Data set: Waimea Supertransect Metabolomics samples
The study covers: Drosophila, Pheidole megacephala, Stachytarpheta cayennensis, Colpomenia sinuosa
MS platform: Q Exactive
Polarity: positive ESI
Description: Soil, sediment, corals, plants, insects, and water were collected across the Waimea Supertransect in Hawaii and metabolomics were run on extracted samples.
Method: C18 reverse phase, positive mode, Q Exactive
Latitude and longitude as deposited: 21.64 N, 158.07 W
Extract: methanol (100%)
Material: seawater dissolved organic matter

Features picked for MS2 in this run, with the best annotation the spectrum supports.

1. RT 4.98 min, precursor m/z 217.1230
77.006 : 38%
83.086 : 15% "C6H11+"
91.022 : 20%
97.102 : 21% "C7H13+"
157.101 : 16% "C12H13+ (C2H4O2 lost)"
159.117 : 27% "C12H15+ (C2H2O2 lost)"
161.060 : 19% "C10H9O2+ (C4H8 lost)"
199.112 : 42% "C14H15O+ (H2O lost)"
199.148 : 16%
217.123 : 100% "precursor"
-> Composition C14H17O2+; not identified further. Estimated probability 0.99.

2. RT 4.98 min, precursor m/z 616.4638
99.081 : 5% "C6H11O+"
101.097 : 5% "C6H13O+"
115.076 : 16% "C6H11O2+"
117.091 : 100% "C6H13O2+"
175.133 : 40% "C9H19O3+"
233.175 : 17% "C12H25O4+"
-> [M+NH4]+ of C30H62O11: PPG (10), CC(O)COC(C)COC(C)COC(C)COC(C)COC(C)COC(C)COC(C)COC(C)COC(C)CO, or an isomer much like it. Class: Organooxygen compounds. Estimated probability 0.95.
Possible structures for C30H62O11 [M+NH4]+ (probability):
  PPG (10), CC(O)COC(C)COC(C)COC(C)COC(C)COC(C)COC(C)COC(C)COC(C)COC(C)CO, p=42%
  CC(O)COC(C)COC(C)COC(C)COC(C)COCC(C)OCC(C)OCC(C)OCC(C)OCC(C)O, p=10%
  not listed, p=48%

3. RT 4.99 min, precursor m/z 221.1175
81.071 : 5% "C6H9+"
93.070 : 10% "C7H9+"
95.050 : 13% "C6H7O+"
99.008 : 4% "C4H3O3+"
105.070 : 4% "C8H9+"
119.049 : 6% "C8H7O+"
137.060 : 6% "C8H9O2+ (C5H8O lost)"
165.055 : 100% "C9H9O3+ (C4H8 lost)"
203.107 : 18% "C13H15O2+ (H2O lost)"
221.118 : 6% "precursor"
-> Composition C13H17O3+; not identified further. Estimated probability 1.00.

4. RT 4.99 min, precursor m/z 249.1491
85.065 : 15% "C5H9O+"
95.086 : 10% "C7H11+"
137.060 : 18% "C8H9O2+"
137.096 : 8% "C9H13O+"
163.075 : 24% "C10H11O2+ (C5H10O lost)"
175.058 : 13%
179.107 : 22% "C11H15O2+ (C4H6O lost)"
205.123 : 100% "C13H17O2+ (C2H4O lost)"
231.139 : 12% "C15H19O2+ (H2O lost)"
249.149 : 54% "precursor"
-> Composition C15H21O3+; not identified further. Estimated probability 1.00.

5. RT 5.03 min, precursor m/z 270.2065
81.071 : 14% "C6H9+"
84.082 : 19% "C5H10N+"
86.097 : 76% "C5H12N+"
107.086 : 14% "C8H11+"
121.102 : 42% "C9H13+"
159.117 : 17% "C12H15+"
217.159 : 17% "C15H21O+ (2 H2O + NH3 lost)"
235.170 : 25% "C15H23O2+ (H2O + NH3 lost)"
238.180 : 100% "C14H24NO2+ (CH4O lost)"
270.205 : 40% "precursor"
-> Composition C15H28NO3+; not identified further. Estimated probability 1.00.

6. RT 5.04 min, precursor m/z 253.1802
81.070 : 31% "C6H9+"
93.070 : 29% "C7H9+"
95.086 : 28% "C7H11+"
107.086 : 22% "C8H11+"
121.101 : 100% "C9H13+"
159.117 : 41% "C12H15+ (C3H10O3 lost)"
175.148 : 30% "C13H19+ (C2H6O3 lost)"
199.148 : 37% "C15H19+ (3 H2O lost)"
217.159 : 34% "C15H21O+ (2 H2O lost)"
235.169 : 42%
-> C15H25O3+; most likely C15H24O3 as [M+H]+. No structure assigned. Estimated probability 0.95.
Possible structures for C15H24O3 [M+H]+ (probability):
  tricinonoic acid, C=C(C=CC(CCC(C)=O)C(C)C)CCC(=O)O, p=15%
  7-methylidene-10-oxo-4-propan-2-ylundec-5-enoic acid, C=C(C=CC(CCC(=O)O)C(C)C)CCC(C)=O, p=8%
  not listed, p=77%

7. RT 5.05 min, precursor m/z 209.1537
81.071 : 18% "C6H9+"
93.070 : 14% "C7H9+"
95.086 : 22% "C7H11+"
97.065 : 17% "C6H9O+"
105.070 : 8% "C8H9+"
107.086 : 25% "C8H11+"
121.102 : 8% "C9H13+ (C4H8O2 lost)"
133.101 : 12% "C10H13+ (C3H8O2 lost)"
173.133 : 8% "C13H17+ (2 H2O lost)"
209.154 : 100% "precursor"
-> Composition C13H21O2+; not identified further. Estimated probability 1.00.

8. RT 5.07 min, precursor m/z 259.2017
100.076 : 12% "C5H10NO+"
156.139 : 100% "C9H18NO+"
259.202 : 7% "precursor"
-> C13H27N2O3+; most likely C13H26N2O3 as [M+H]+. No structure assigned. Class: Carboxylic acids and derivatives. Estimated probability 0.96.

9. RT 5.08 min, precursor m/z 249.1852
107.086 : 24% "C8H11+"
123.044 : 34% "C7H7O2+"
133.101 : 23% "C10H13+"
137.060 : 82% "C8H9O2+"
147.117 : 23% "C11H15+"
175.058 : 36%
189.074 : 27%
189.164 : 25% "C14H21+ (C2H4O2 lost)"
203.180 : 22% "C15H23+ (CH2O2 lost)"
249.186 : 100% "precursor"
-> Composition C16H25O2+; not identified further. Estimated probability 0.99.

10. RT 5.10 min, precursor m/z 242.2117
81.071 : 16% "C6H9+"
83.086 : 10% "C6H11+"
93.070 : 9% "C7H9+"
95.086 : 28% "C7H11+"
109.102 : 16% "C8H13+"
133.102 : 9% "C10H13+"
175.148 : 14% "C13H19+ (CH9NO2 lost)"
210.185 : 28% "C13H24NO+ (CH4O lost)"
225.185 : 9% "C14H25O2+ (NH3 lost)"
242.212 : 100% "precursor"
-> Composition C14H28NO2+; not identified further. Estimated probability 1.00.

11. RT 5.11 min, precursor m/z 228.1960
81.071 : 41% "C6H9+"
83.086 : 34% "C6H11+"
93.070 : 13% "C7H9+"
95.086 : 100% "C7H11+"
97.102 : 27% "C7H13+"
109.102 : 61% "C8H13+"
119.086 : 20% "C9H11+"
133.101 : 23% "C10H13+ (C3H13NO2 lost)"
175.148 : 69% "C13H19+ (2 H2O + NH3 lost)"
193.159 : 25% "C13H21O+ (H2O + NH3 lost)"
-> Composition C13H26NO2+; not identified further. Estimated probability 1.00.

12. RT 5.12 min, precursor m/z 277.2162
79.055 : 26% "C6H7+"
81.071 : 25% "C6H9+"
93.070 : 43% "C7H9+"
105.070 : 47% "C8H9+"
107.086 : 47% "C8H11+"
121.102 : 35% "C9H13+"
131.086 : 42% "C10H11+"
135.117 : 24% "C10H15+"
149.096 : 22% "C10H13O+"
277.216 : 100% "precursor"
-> Composition C18H29O2+; not identified further. Estimated probability 1.00.
